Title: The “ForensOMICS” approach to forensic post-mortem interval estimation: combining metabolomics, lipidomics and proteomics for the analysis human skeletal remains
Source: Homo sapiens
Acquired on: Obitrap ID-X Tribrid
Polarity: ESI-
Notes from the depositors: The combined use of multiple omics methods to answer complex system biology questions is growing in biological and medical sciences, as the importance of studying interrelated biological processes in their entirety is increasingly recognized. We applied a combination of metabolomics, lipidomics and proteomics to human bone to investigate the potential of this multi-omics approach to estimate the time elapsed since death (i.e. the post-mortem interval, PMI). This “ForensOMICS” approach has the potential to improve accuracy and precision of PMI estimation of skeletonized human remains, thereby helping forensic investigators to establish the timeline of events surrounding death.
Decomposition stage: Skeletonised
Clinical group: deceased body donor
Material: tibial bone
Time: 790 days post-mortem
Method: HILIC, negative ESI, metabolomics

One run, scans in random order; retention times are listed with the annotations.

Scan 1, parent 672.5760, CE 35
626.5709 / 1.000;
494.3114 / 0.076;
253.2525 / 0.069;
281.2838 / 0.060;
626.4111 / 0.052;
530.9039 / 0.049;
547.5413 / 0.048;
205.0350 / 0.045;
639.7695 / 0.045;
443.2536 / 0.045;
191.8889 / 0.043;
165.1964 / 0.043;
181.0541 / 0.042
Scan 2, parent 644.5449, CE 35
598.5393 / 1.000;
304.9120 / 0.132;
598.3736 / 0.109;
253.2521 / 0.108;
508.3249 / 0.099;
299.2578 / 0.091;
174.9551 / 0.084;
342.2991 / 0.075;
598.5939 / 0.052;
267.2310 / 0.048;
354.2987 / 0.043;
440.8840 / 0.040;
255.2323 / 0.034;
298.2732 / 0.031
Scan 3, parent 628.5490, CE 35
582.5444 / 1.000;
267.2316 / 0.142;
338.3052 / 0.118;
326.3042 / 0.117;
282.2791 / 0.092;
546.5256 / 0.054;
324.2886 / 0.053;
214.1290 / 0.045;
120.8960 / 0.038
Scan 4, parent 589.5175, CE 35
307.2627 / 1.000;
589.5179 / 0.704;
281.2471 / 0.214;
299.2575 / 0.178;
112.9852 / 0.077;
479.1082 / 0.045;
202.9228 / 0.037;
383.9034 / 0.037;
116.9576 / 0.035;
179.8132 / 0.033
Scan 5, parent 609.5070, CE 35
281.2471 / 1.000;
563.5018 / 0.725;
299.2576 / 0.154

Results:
1 (672.5760): Composition C39H78NO7-; not identified further. Class: Sphingolipids. Observed at 8.6 min.
Assigned peaks: 205.0350: C7H9O7-; 253.2525: C17H33O-; 281.2838: C19H37O-; 547.5413: C37H71O2-; 626.5709: C38H76NO5-
2 (644.5449): Composition C37H74NO7-; not identified further. Class: Sphingolipids. Confidence 0.99. Observed at 7.8 min.
Assigned peaks: 253.2521: C17H33O-; 267.2310: C17H31O2-; 299.2578: C18H35O3-; 342.2991: C20H40NO3-; 354.2987: C21H40NO3-; 598.5393: C36H72NO5-
3 (628.5490): Composition C37H74NO6-; not identified further. Class: Sphingolipids. Confidence 1.00. Observed at 8.1 min.
Assigned peaks: 267.2316: C17H31O2-; 282.2791: C18H36NO-; 324.2886: C20H38NO2-; 326.3042: C20H40NO2-; 338.3052: C21H40NO2-; 546.5256: C36H68NO2-; 582.5444: C36H72NO4-
4 (589.5175): Composition C38H69O4-; not identified further. Class: Fatty Acyls. Confidence 0.99. Observed at 8.1 min.
Assigned peaks: 281.2471: C18H33O2-; 299.2575: C18H35O3-; 307.2627: C20H35O2-; 589.5179: C38H69O4- (precursor)
5 (609.5070): Composition C37H69O6-; not identified further. Class: Fatty Acyls. Confidence 0.95. Observed at 8.0 min.
Assigned peaks: 281.2471: C18H33O2-; 299.2576: C18H35O3-; 563.5018: C36H67O4-
